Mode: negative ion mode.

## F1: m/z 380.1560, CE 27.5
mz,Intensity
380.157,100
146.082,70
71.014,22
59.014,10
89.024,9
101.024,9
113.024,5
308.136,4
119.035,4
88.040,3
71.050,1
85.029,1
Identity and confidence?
Ion formula C15H26NO10-; adduct and structure open. Class: Fatty Acyls. Estimated probability 1.00.
Assigned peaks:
- 59.014 C2H3O2-
- 71.014 C3H3O2-
- 88.040 C3H6NO2-
- 89.024 C3H5O3-
- 101.024 C4H5O3-
- 113.024 C5H5O3-
- 119.035 C4H7O4-
- 146.082 C6H12NO3-
- 308.136 C12H22NO8-
- 380.157 C15H26NO10- precursor

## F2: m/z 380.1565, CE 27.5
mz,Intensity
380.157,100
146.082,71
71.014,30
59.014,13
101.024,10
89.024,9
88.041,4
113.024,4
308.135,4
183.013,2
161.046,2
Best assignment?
Ion formula C15H26NO10-; adduct and structure open. Class: Fatty Acyls. Estimated probability 1.00.
Assigned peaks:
- 59.014 C2H3O2-
- 71.014 C3H3O2-
- 88.041 C3H6NO2-
- 89.024 C3H5O3-
- 101.024 C4H5O3-
- 113.024 C5H5O3-
- 146.082 C6H12NO3-
- 308.135 C12H22NO8-
- 380.157 C15H26NO10- precursor

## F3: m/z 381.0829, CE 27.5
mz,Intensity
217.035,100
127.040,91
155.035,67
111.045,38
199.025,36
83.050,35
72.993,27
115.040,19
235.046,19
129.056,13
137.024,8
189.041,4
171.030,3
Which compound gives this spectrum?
Ion C17H17O10-, likely [M-H]- of C17H18O10; structure open. Estimated probability 1.00.
Assigned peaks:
- 72.993 C2HO3-
- 83.050 C5H7O-
- 111.045 C6H7O2-
- 115.040 C5H7O3-
- 127.040 C6H7O3-
- 129.056 C6H9O3-
- 137.024 C7H5O3-
- 155.035 C7H7O4-
- 199.025 C8H7O6-
- 217.035 C8H9O7-
- 235.046 C8H11O8-

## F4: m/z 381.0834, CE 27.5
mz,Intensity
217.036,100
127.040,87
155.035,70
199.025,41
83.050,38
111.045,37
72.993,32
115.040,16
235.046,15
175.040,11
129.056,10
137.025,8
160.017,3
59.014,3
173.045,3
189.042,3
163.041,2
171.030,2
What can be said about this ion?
Ion C17H17O10-, likely [M-H]- of C17H18O10; structure open. Estimated probability 1.00.
Assigned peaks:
- 72.993 C2HO3-
- 83.050 C5H7O-
- 111.045 C6H7O2-
- 115.040 C5H7O3-
- 127.040 C6H7O3-
- 129.056 C6H9O3-
- 137.025 C7H5O3-
- 155.035 C7H7O4-
- 175.040 C10H7O3-
- 199.025 C8H7O6-
- 217.036 C8H9O7-
- 235.046 C8H11O8-

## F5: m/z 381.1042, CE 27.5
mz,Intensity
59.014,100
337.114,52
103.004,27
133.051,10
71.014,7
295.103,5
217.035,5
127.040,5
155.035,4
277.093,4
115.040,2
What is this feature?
Ion C14H21O12-, likely [M-H]- of C14H22O12; structure open. Estimated probability 0.93.
Assigned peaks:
- 59.014 C2H3O2-
- 71.014 C3H3O2-
- 103.004 C3H3O4-
- 127.040 C6H7O3-
- 133.051 C5H9O4-
- 155.035 C7H7O4-
- 217.035 C8H9O7-
- 277.093 C11H17O8-
- 295.103 C11H19O9-
- 337.114 C13H21O10-

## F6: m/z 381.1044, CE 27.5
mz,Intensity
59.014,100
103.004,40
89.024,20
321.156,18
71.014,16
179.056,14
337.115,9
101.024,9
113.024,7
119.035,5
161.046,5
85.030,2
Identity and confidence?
Ion formula C14H21O12-; adduct and structure open. Estimated probability 0.95.
Assigned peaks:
- 59.014 C2H3O2-
- 71.014 C3H3O2-
- 89.024 C3H5O3-
- 101.024 C4H5O3-
- 103.004 C3H3O4-
- 113.024 C5H5O3-
- 119.035 C4H7O4-
- 161.046 C6H9O5-
- 179.056 C6H11O6-
- 337.115 C13H21O10-

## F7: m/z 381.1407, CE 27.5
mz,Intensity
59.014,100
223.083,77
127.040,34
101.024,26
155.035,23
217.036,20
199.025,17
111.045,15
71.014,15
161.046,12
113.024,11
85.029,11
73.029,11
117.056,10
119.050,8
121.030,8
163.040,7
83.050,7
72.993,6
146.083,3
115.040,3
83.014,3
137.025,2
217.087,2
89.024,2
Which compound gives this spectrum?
Formula C15H26O11 ([M-H]-), rings plus double bonds: 3. No structure assigned.
Assigned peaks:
- 59.014 C2H3O2-
- 71.014 C3H3O2-
- 72.993 C2HO3-
- 73.029 C3H5O2-
- 83.050 C5H7O-
- 85.029 C4H5O2-
- 101.024 C4H5O3-
- 111.045 C6H7O2-
- 113.024 C5H5O3-
- 117.056 C5H9O3-
- 119.050 C8H7O-
- 121.030 C7H5O2-
- 127.040 C6H7O3-
- 155.035 C7H7O4-
- 161.046 C6H9O5-
- 163.040 C9H7O3-
- 199.025 C8H7O6-
- 217.036 C8H9O7-
- 223.083 C8H15O7-

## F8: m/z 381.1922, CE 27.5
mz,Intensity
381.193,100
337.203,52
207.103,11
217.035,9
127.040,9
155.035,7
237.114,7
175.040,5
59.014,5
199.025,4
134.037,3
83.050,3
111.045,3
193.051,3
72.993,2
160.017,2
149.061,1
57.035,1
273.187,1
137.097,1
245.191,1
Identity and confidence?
Ion C20H29O7-, likely [M-H]- of C20H30O7; structure open. Estimated probability 0.84.
Assigned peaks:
- 59.014 C2H3O2-
- 72.993 C2HO3-
- 83.050 C5H7O-
- 111.045 C6H7O2-
- 127.040 C6H7O3-
- 155.035 C7H7O4-
- 175.040 C10H7O3-
- 193.051 C10H9O4-
- 199.025 C8H7O6-
- 207.103 C12H15O3-
- 217.035 C8H9O7-
- 237.114 C13H17O4-
- 337.203 C19H29O5-
- 381.193 C20H29O7- precursor

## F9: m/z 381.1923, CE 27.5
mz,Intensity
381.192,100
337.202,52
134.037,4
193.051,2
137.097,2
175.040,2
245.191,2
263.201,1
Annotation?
Ion C20H29O7-, likely [M-H]- of C20H30O7; structure open. Estimated probability 0.98.
Assigned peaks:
- 137.097 C9H13O-
- 175.040 C10H7O3-
- 193.051 C10H9O4-
- 245.191 C17H25O-
- 337.202 C19H29O5-
- 381.192 C20H29O7- precursor

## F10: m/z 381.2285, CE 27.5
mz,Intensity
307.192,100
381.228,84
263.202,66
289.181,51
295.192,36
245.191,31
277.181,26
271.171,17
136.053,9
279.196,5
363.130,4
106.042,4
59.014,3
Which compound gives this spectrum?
Ion formula C21H33O6-; adduct and structure open. Estimated probability 1.00.
Assigned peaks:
- 245.191 C17H25O-
- 263.202 C17H27O2-
- 271.171 C18H23O2-
- 277.181 C17H25O3-
- 279.196 C17H27O3-
- 289.181 C18H25O3-
- 295.192 C17H27O4-
- 307.192 C18H27O4-
- 381.228 C21H33O6- precursor

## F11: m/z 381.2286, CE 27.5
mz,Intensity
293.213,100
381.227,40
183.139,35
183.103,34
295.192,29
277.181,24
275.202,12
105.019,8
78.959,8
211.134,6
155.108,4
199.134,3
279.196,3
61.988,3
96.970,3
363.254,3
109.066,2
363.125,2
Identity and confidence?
Best ion formula, uncertain: C21H33O6-. Estimated probability 0.88.
Assigned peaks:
- 105.019 C3H5O4-
- 183.103 C10H15O3-
- 183.139 C11H19O2-
- 211.134 C12H19O3-
- 275.202 C18H27O2-
- 277.181 C17H25O3-
- 293.213 C18H29O3-
- 295.192 C17H27O4-
- 381.227 C21H33O6- precursor

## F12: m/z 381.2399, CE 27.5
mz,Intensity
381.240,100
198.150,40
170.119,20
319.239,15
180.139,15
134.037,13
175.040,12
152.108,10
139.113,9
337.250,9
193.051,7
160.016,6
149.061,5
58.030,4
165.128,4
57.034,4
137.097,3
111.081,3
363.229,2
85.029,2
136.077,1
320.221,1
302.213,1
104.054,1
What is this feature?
Ion C20H33N2O5-, likely [M-H]- of C20H34N2O5; structure open. Estimated probability 0.81.
Candidates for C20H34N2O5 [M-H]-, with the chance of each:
- COC(=O)CC1(CNC(=O)NCC2(CC(=O)O)CCCCC2)CCCCC1 (in silico), p=10%
- CCCC(NC(C)C(=O)N1C(C(=O)O)CC2CCCCC21)C(=O)OC(C)C, p=4%
- not listed, p=86%
Assigned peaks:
- 57.034 C3H5O-
- 58.030 C2H4NO-
- 85.029 C4H5O2-
- 111.081 C7H11O-
- 134.037 C8H6O2-•
- 137.097 C9H13O-
- 139.113 C9H15O-
- 149.061 C9H9O2-
- 152.108 C9H14NO-
- 165.128 C11H17O-
- 170.119 C9H16NO2-
- 175.040 C10H7O3-
- 180.139 C11H18NO-
- 193.051 C10H9O4-
- 198.150 C11H20NO2-
- 319.239 C19H31N2O2-
- 337.250 C19H33N2O3-
- 363.229 C20H31N2O4-
- 381.240 C20H33N2O5- precursor

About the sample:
Source given for the study: Coptis chinensis
MS platform: Q Exactive
Title: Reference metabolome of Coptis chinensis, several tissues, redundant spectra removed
